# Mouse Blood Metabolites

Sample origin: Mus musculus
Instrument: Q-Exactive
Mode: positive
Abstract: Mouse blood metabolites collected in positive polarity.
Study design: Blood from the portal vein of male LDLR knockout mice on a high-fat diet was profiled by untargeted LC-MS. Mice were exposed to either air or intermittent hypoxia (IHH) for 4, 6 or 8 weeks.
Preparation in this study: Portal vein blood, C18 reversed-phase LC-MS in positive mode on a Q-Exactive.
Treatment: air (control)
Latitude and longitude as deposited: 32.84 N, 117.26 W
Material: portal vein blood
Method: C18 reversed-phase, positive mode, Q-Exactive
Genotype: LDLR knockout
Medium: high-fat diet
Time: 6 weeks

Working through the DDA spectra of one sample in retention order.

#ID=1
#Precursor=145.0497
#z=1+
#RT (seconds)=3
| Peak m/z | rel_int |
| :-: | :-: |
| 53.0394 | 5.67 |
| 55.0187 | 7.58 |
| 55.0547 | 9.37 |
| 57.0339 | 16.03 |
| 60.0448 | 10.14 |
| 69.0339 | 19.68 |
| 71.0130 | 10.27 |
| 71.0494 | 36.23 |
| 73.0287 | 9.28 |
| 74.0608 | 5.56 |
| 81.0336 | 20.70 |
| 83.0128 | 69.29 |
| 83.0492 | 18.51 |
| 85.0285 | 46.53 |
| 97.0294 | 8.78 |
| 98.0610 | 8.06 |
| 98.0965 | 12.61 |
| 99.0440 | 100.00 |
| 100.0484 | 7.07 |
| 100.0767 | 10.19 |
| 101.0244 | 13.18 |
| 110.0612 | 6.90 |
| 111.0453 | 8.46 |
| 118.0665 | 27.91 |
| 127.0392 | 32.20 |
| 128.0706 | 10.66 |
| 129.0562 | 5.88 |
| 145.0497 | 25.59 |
The ion is C6H9O4+.
Assigned peaks: 145.0497: C6H9O4+ precursor | 127.0392: C6H7O3+ (loss of H2O) | 101.0244: C4H5O3+ (loss of C2H4O) | 99.0440: C5H7O2+ (loss of CH2O2) | 97.0294: C5H5O2+ (loss of CH4O2) | 85.0285: C4H5O2+ (loss of C2H4O2) | 83.0492: C5H7O+ (loss of CH2O3) | 83.0128: C4H3O2+ (loss of C2H6O2) | 81.0336: C5H5O+ (loss of CH2O2 + H2O) | 73.0287: C3H5O2+ (loss of C3H4O2) | 71.0494: C4H7O+ (loss of C2H2O3) | 71.0130: C3H3O2+ (loss of C3H6O2) | 69.0339: C4H5O+ (loss of C2H4O3) | 57.0339: C3H5O+ (loss of C3H4O3) | 55.0547: C4H7+ (loss of C2H2O4) | 55.0187: C3H3O+ (loss of C3H6O3) | 53.0394: C4H5+ (loss of C2H4O4)

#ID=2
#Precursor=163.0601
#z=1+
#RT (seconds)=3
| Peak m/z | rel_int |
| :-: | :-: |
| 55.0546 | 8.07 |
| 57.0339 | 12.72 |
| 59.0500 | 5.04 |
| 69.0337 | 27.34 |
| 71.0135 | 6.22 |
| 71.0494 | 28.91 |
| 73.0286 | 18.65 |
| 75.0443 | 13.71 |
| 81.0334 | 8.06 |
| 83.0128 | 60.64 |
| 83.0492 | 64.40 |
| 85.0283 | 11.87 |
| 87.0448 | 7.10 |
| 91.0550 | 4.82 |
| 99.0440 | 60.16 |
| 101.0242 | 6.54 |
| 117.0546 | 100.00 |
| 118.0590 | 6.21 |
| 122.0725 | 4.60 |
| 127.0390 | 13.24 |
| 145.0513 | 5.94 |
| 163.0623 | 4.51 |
The ion is C6H11O5+.
Assigned peaks: 127.0390: C6H7O3+ (loss of 2 H2O) | 117.0546: C5H9O3+ (loss of CH2O2) | 101.0242: C4H5O3+ (loss of C2H6O2) | 99.0440: C5H7O2+ (loss of CH2O2 + H2O) | 87.0448: C4H7O2+ (loss of C2H4O3) | 85.0283: C4H5O2+ (loss of C2H6O3) | 83.0492: C5H7O+ (loss of CH4O4) | 83.0128: C4H3O2+ (loss of C2H8O3) | 81.0334: C5H5O+ (loss of CH6O4) | 75.0443: C3H7O2+ (loss of C3H4O3) | 73.0286: C3H5O2+ (loss of C3H6O3) | 71.0494: C4H7O+ (loss of C2H4O4) | 71.0135: C3H3O2+ (loss of C3H8O3) | 69.0337: C4H5O+ (loss of C2H6O4) | 59.0500: C3H7O+ (loss of C3H4O4) | 57.0339: C3H5O+ (loss of C3H6O4) | 55.0546: C4H7+ (loss of C2H4O5)

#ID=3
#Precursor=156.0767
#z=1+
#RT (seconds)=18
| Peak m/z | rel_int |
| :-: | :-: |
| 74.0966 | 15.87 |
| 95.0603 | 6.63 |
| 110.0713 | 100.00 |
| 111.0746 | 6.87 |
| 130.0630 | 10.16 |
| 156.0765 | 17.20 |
Best structure, with high confidence: histidine, NC(Cc1c[nH]cn1)C(=O)O (C6H9N3O2, [M+H]+). Likely class: Carboxylic acids and derivatives.
Structure candidates for C6H9N3O2 [M+H]+, most likely first: 0.90 histidine, NC(Cc1c[nH]cn1)C(=O)O | 0.10 none of these
Assigned peaks: 156.0765: C6H10N3O2+ precursor | 110.0713: C5H8N3+ histidine immonium | 95.0603: C5H7N2+ (loss of CH3NO2)

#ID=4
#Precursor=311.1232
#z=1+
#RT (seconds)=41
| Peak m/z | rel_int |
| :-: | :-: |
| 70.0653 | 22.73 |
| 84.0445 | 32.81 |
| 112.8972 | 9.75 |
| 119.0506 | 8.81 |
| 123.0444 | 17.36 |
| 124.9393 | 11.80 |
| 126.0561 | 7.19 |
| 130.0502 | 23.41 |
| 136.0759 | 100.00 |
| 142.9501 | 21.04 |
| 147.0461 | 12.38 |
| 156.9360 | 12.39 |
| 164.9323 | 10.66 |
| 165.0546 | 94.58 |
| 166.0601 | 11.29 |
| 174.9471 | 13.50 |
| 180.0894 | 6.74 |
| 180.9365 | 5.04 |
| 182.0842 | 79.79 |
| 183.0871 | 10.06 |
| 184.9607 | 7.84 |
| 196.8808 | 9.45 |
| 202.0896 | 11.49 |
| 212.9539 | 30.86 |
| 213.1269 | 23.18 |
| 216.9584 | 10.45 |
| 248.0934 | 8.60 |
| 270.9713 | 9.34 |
Best structure, with high confidence: Glutamyltyrosine, NC(CCC(=O)NC(Cc1ccc(O)cc1)C(=O)O)C(=O)O (C14H18N2O6, [M+H]+). Likely class: Carboxylic acids and derivatives.
Structure candidates for C14H18N2O6 [M+H]+, most likely first: 0.92 Glutamyltyrosine, NC(CCC(=O)NC(Cc1ccc(O)cc1)C(=O)O)C(=O)O | 0.08 none of these
Assigned peaks: 248.0934: C13H14NO4+ (loss of CH5NO2) | 182.0842: C12H10N2+• | 165.0546: C9H9O3+ (loss of C5H10N2O3) | 136.0759: C8H10NO+ tyrosine immonium | 130.0502: C5H8NO3+ (loss of C9H11NO3) | 126.0561: C6H8NO2+ (loss of C8H11NO4) | 123.0444: C7H7O2+ (loss of C7H12N2O4) | 84.0445: C4H6NO+ | 70.0653: C4H8N+

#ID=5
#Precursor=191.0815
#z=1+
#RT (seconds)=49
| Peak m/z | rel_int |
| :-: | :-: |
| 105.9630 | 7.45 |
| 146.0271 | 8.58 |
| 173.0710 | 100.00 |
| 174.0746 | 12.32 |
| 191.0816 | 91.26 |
C10H11N2O2+; most likely C10H10N2O2 as [M+H]+. No structure assigned.
Structure candidates for C10H10N2O2 [M+H]+, most likely first: 0.25 Procodazole, O=C(O)CCc1nc2ccccc2[nH]1 | 0.03 2-[(1S)-1-hydroxyethyl]-1H-quinazolin-4-one, CC(O)c1nc(O)c2ccccc2n1 | 0.72 none of these
Assigned peaks: 191.0816: C10H11N2O2+ precursor | 173.0710: C10H9N2O+ (loss of H2O)

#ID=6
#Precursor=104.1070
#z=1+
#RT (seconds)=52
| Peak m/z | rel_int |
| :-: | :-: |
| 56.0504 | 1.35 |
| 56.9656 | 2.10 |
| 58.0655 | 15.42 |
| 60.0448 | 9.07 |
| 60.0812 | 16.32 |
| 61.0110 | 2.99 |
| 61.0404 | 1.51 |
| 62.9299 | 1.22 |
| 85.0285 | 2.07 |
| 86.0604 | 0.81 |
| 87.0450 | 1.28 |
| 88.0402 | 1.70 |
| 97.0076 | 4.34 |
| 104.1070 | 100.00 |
Best structure, with high confidence: Choline, C[N+](C)(C)CCO (C5H14NO, [M]+). Likely class: Organonitrogen compounds.
Structure candidates for C5H14NO [M]+, most likely first: 0.93 Choline, C[N+](C)(C)CCO | 0.07 none of these
Assigned peaks: 104.1070: C5H14NO+ precursor | 60.0812: C3H10N+ protonated trimethylamine | 60.0448: C2H6NO+ (loss of C3H8) | 58.0655: C3H8N+ dimethyliminium | 56.0504: C3H6N+ (loss of C2H8O)

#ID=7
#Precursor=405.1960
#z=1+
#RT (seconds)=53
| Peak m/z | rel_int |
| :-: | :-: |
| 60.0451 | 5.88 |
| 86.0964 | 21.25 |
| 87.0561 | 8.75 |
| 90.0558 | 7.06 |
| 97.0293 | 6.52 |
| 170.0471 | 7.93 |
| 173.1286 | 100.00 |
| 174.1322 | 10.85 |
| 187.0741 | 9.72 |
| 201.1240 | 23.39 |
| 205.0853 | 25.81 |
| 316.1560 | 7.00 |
C16H29N4O8+; most likely C16H28N4O8 as [M+H]+. No structure assigned. Likely class: Polypeptides.
Structure candidates for C16H28N4O8 [M+H]+, most likely first: 0.17 CC(C)CC(NC(=O)C(N)CO)C(=O)NC(CC(=O)O)C(=O)NC(C)C(=O)O (in silico) | 0.83 none of these
Assigned peaks: 205.0853: C12H13O3+ | 201.1240: C9H17N2O3+ | 173.1286: C8H17N2O2+ | 97.0293: C5H5O2+ | 90.0558: C3H8NO2+ | 87.0561: C3H7N2O+ | 86.0964: C5H12N+ | 60.0451: C2H6NO+

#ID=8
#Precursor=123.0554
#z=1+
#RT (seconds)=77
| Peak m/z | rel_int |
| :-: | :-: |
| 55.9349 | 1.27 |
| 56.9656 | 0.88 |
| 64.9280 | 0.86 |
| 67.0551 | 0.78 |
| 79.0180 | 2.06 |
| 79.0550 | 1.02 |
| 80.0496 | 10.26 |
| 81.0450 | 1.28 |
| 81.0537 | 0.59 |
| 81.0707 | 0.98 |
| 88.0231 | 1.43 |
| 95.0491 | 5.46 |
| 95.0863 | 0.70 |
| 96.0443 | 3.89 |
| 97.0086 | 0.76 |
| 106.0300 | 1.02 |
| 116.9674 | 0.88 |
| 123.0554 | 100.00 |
C6H7N2O+; most likely C6H6N2O as [M+H]+. No structure assigned.
Structure candidates for C6H6N2O [M+H]+, most likely first: 0.36 Nicotinamide, NC(=O)c1cccnc1 | 0.64 none of these
Assigned peaks: 123.0554: C6H7N2O+ precursor | 106.0300: C6H4NO+ (loss of NH3) | 96.0443: C5H6NO+ (loss of HCN) | 81.0450: C4H5N2+ (loss of C2H2O) | 80.0496: C5H6N+ (loss of HNCO) | 79.0180: C5H3O+ (loss of CH4N2) | 67.0551: C5H7+ (loss of CN2O)

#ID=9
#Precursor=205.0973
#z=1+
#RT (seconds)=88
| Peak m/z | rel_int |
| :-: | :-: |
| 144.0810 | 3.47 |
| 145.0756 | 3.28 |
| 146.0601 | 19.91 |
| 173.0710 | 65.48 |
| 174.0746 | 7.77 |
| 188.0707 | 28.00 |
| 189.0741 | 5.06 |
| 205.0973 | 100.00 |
C11H13N2O2+; most likely C11H12N2O2 as [M+H]+. No structure assigned.
Assigned peaks: 205.0973: C11H13N2O2+ precursor | 188.0707: C11H10NO2+ (loss of NH3) | 173.0710: C10H9N2O+ (loss of CH4O) | 146.0601: C9H8NO+ (loss of C2H5NO) | 145.0756: C9H9N2+ (loss of C2H4O2) | 144.0810: C10H10N+ (loss of CH3NO2)

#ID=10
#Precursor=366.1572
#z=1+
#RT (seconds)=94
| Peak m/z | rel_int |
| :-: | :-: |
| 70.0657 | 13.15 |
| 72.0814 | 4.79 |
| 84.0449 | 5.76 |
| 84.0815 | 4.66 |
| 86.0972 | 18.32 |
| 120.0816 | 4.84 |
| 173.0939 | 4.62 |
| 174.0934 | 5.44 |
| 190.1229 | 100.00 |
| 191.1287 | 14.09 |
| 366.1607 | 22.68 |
Ion C16H21FN5O4+; neutral C16H20FN5O4, RDBE 9; structure open.
Assigned peaks: 366.1607: C16H21FN5O4+ precursor | 174.0934: C8H13FNO2+ (loss of C8H8N4O2) | 86.0972: C5H12N+ | 84.0815: C5H10N+ | 84.0449: C4H6NO+ | 72.0814: C4H10N+ | 70.0657: C4H8N+

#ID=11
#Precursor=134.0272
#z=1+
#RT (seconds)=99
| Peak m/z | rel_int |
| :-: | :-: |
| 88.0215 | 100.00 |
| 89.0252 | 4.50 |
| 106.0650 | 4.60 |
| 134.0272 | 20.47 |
The ion is C4H8NO2S+. May be an in-source fragment.
Assigned peaks: 134.0272: C4H8NO2S+ precursor | 88.0215: C3H6NS+ (loss of CH2O2)

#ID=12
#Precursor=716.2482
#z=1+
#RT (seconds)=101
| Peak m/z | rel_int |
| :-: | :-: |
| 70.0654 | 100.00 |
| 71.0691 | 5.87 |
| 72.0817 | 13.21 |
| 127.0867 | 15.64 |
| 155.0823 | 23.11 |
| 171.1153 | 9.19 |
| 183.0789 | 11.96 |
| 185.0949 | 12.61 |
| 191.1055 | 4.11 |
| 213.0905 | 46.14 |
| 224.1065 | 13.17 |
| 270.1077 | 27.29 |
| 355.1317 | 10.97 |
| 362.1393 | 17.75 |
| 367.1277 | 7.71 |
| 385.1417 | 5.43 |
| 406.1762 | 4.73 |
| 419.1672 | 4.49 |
C28H42N7O13S+; most likely C28H41N7O13S as [M+H]+. No structure assigned. Likely class: Polypeptides.
Structure candidates for C28H41N7O13S [M+H]+, most likely first: 0.14 CSCCC(NC(=O)C(CC(=O)O)NC(=O)C1CCCN1C(=O)CNC(=O)C(CC(=O)O)NC(=O)C(C)NC(=O)C1CCC(=O)N1)C(=O)O (in silico) | 0.86 none of these
Assigned peaks: 183.0789: C5H15N2O3S+ | 155.0823: C7H11N2O2+ | 127.0867: C6H11N2O+ | 72.0817: C4H10N+ | 70.0654: C4H8N+

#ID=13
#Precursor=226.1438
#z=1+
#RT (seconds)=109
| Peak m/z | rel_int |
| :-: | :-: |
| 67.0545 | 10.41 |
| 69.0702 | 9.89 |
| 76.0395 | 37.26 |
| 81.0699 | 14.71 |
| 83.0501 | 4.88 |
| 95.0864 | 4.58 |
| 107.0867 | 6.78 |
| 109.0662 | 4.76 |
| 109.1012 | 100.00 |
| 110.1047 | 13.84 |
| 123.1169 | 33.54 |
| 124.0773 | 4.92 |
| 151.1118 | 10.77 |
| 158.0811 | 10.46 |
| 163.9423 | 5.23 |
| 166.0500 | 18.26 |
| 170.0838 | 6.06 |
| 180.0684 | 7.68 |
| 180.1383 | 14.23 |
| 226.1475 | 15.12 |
The ion is C12H20NO3+. Likely class: Carboxylic acids and derivatives.
Assigned peaks: 180.1383: C11H18NO+ (loss of CH2O2) | 158.0811: C7H12NO3+ (loss of C5H8) | 151.1118: C10H15O+ (loss of C2H5NO2) | 123.1169: C9H15+ (loss of C3H5NO3) | 109.1012: C8H13+ (loss of C4H7NO3) | 107.0867: C8H11+ (loss of C4H9NO3) | 95.0864: C7H11+ (loss of C5H9NO3) | 83.0501: C5H7O+ (loss of C7H13NO2) | 81.0699: C6H9+ (loss of C6H11NO3) | 76.0395: C2H6NO2+ (loss of C10H14O) | 69.0702: C5H9+ (loss of C7H11NO3) | 67.0545: C5H7+ (loss of C7H13NO3)

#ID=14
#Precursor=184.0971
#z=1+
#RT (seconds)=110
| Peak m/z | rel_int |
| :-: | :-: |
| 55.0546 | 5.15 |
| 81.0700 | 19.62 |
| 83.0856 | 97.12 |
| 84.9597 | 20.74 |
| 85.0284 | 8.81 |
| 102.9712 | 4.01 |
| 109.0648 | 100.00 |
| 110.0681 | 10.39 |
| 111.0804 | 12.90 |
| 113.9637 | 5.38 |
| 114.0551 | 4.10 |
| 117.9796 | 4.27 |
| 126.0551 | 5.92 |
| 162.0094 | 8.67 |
The ion is C9H14NO3+. Likely class: Carboxylic acids and derivatives.
Assigned peaks: 126.0551: C6H8NO2+ (loss of C3H6O) | 114.0551: C5H8NO2+ (loss of C4H6O) | 111.0804: C7H11O+ (loss of C2H3NO2) | 109.0648: C7H9O+ (loss of C2H5NO2) | 85.0284: C4H5O2+ (loss of C5H9NO) | 83.0856: C6H11+ (loss of C3H3NO3) | 81.0700: C6H9+ (loss of C3H5NO3) | 55.0546: C4H7+ (loss of C5H7NO3)

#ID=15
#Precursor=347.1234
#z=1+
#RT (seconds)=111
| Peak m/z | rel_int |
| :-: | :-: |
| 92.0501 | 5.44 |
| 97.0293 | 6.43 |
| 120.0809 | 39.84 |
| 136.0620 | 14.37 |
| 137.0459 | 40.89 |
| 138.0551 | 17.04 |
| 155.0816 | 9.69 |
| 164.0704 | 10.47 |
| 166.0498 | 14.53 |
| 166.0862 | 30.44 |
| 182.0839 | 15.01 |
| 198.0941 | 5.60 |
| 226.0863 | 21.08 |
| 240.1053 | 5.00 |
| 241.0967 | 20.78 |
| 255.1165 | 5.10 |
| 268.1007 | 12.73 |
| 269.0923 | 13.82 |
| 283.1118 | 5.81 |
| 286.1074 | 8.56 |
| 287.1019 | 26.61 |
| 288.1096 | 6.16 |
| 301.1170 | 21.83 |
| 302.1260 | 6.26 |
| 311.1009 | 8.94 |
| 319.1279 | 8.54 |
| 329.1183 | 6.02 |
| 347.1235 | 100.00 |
Tentative composition C17H19N2O6+.
Structure candidates for C17H18N2O6 [M+H]+, most likely first: 0.18 Miraxanthin V, O=C(O)C1=CC(=CC=NCCc2ccc(O)c(O)c2)CC(C(=O)O)N1 | 0.05 O=Cc1cc(CCC(=O)O)c(Cc2[nH]c(C=O)cc2CCC(=O)O)[nH]1 | 0.04 O=C(O)C(Cc1ccccc1)NC(=O)C1C(=CCO)OC2CC(=O)N21 (in silico) | 0.73 none of these
Assigned peaks: 347.1235: C17H19N2O6+ precursor | 319.1279: C16H19N2O5+ (loss of CO) | 311.1009: C17H15N2O4+ (loss of 2 H2O) | 302.1260: C16H18N2O4+• | 301.1170: C16H17N2O4+ (loss of CH2O2) | 288.1096: C15H16N2O4+• | 287.1019: C15H15N2O4+ (loss of C2H4O2) | 286.1074: C16H16NO4+ (loss of CH3NO2) | 269.0923: C15H13N2O3+ (loss of C2H6O3) | 241.0967: C14H13N2O2+ (loss of C3H6O4) | 226.0863: C14H12NO2+ (loss of C3H7NO4) | 182.0839: C12H10N2+• | 166.0862: C9H12NO2+ (loss of C8H7NO4) | 166.0498: C8H8NO3+ (loss of C9H11NO3) | 164.0704: C9H10NO2+ (loss of C8H9NO4) | 155.0816: C7H11N2O2+ (loss of C10H8O4) | 138.0551: C7H8NO2+ | 137.0459: C7H7NO2+• | 136.0620: C7H8N2O+• | 120.0809: C8H10N+ | 97.0293: C5H5O2+ | 92.0501: C6H6N+

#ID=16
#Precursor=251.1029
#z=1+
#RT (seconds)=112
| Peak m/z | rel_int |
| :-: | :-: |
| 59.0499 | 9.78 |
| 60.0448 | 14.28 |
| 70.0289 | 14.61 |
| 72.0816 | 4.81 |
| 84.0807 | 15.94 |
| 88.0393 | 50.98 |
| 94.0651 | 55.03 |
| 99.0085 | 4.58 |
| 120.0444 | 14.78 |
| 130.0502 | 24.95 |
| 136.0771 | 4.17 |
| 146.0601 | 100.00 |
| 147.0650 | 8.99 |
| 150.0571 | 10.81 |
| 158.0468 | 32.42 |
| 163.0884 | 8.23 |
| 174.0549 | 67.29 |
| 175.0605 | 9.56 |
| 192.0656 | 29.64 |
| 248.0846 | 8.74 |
C12H14N2O4, [M+H]+, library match (level 2). SMILES CC(=O)NC(CC(=O)c1ccccc1N)C(=O)O Isomers are not excluded.
Assigned peaks: 192.0656: C10H10NO3+ (loss of C2H5NO) | 174.0549: C10H8NO2+ (loss of C2H7NO2) | 158.0468: C9H6N2O+• | 146.0601: C9H8NO+ (loss of C3H7NO3) | 130.0502: C5H8NO3+ (loss of C7H7NO) | 120.0444: C7H6NO+ (loss of C5H9NO3) | 99.0085: C4H3O3+ (loss of C8H12N2O) | 94.0651: C6H8N+ (loss of C6H7NO4) | 88.0393: C3H6NO2+ (loss of C9H9NO2) | 70.0289: C3H4NO+ (loss of C9H11NO3) | 60.0448: C2H6NO+ (loss of C10H9NO3)

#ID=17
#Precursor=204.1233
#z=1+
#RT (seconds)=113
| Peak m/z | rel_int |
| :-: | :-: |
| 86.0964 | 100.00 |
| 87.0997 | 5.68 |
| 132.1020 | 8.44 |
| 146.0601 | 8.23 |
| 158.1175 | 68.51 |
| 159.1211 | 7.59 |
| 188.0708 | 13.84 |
The ion is C9H18NO4+. Likely class: Carboxylic acids and derivatives.
Assigned peaks: 158.1175: C8H16NO2+ (loss of CH2O2) | 132.1020: C6H14NO2+ (loss of C3H4O2) | 86.0964: C5H12N+ (loss of C4H6O4)

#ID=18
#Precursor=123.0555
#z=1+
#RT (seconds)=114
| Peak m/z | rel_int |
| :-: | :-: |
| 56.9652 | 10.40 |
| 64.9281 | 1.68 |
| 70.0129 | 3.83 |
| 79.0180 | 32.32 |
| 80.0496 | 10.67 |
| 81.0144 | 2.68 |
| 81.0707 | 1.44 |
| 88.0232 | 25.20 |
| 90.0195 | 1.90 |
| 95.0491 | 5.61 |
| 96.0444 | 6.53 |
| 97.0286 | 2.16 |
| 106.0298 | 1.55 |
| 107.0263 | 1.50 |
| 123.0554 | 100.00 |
C6H7N2O+; most likely C6H6N2O as [M+H]+. No structure assigned. Likely class: Pyridines and derivatives.
Structure candidates for C6H6N2O [M+H]+, most likely first: 0.35 Nicotinamide, NC(=O)c1cccnc1 | 0.65 none of these
Assigned peaks: 123.0554: C6H7N2O+ precursor | 106.0298: C6H4NO+ (loss of NH3) | 96.0444: C5H6NO+ (loss of HCN) | 80.0496: C5H6N+ (loss of HNCO) | 79.0180: C5H3O+ (loss of CH4N2)

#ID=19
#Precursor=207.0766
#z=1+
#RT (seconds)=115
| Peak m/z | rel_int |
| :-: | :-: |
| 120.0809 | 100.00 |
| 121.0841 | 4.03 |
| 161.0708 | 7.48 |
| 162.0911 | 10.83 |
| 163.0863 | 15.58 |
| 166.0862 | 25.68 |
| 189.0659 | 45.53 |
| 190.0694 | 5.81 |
The ion is C10H11N2O3+.
Assigned peaks: 189.0659: C10H9N2O2+ (loss of H2O) | 163.0863: C9H11N2O+ (loss of CO2) | 161.0708: C9H9N2O+ (loss of CH2O2) | 120.0809: C8H10N+ (loss of C2HNO3)

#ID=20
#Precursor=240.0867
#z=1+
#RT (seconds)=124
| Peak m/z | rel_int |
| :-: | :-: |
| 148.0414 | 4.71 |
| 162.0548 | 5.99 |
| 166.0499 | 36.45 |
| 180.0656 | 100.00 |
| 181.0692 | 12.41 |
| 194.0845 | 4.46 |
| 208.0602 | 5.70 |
The ion is C11H14NO5+.
Assigned peaks: 208.0602: C10H10NO4+ (loss of CH4O) | 180.0656: C9H10NO3+ (loss of C2H4O2) | 166.0499: C8H8NO3+ (loss of C3H6O2) | 162.0548: C9H8NO2+ (loss of C2H6O3)

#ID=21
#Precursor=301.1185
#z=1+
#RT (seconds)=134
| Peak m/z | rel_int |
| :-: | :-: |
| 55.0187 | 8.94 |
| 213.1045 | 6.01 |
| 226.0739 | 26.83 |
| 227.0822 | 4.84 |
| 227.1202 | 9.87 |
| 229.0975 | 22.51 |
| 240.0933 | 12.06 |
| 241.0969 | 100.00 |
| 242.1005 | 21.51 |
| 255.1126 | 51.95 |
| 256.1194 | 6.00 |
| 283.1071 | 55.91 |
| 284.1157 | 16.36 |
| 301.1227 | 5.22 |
C16H17N2O4+; most likely C16H16N2O4 as [M+H]+. No structure assigned.
Structure candidates for C16H16N2O4 [M+H]+, most likely first: 0.16 C=CC1=C(C)C(=CC2=NC(=O)C(CCC(=O)O)=C2C)NC1=O | 0.84 none of these
Assigned peaks: 284.1157: C16H16N2O3+• | 283.1071: C16H15N2O3+ (loss of H2O) | 255.1126: C15H15N2O2+ (loss of CH2O2) | 241.0969: C14H13N2O2+ (loss of C2H4O2) | 229.0975: C13H13N2O2+ (loss of C3H4O2) | 227.0822: C13H11N2O2+ (loss of C3H6O2) | 226.0739: C13H10N2O2+• | 55.0187: C3H3O+

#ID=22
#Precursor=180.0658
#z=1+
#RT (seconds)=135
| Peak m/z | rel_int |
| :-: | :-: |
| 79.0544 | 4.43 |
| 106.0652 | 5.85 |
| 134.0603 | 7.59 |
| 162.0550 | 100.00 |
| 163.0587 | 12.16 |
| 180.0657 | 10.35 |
C9H10NO3+; most likely C9H9NO3 as [M+H]+. No structure assigned.
Assigned peaks: 180.0657: C9H10NO3+ precursor | 162.0550: C9H8NO2+ (loss of H2O) | 134.0603: C8H8NO+ (loss of CH2O2) | 106.0652: C7H8N+ (loss of C2H2O3) | 79.0544: C6H7+ (loss of C3H3NO3)
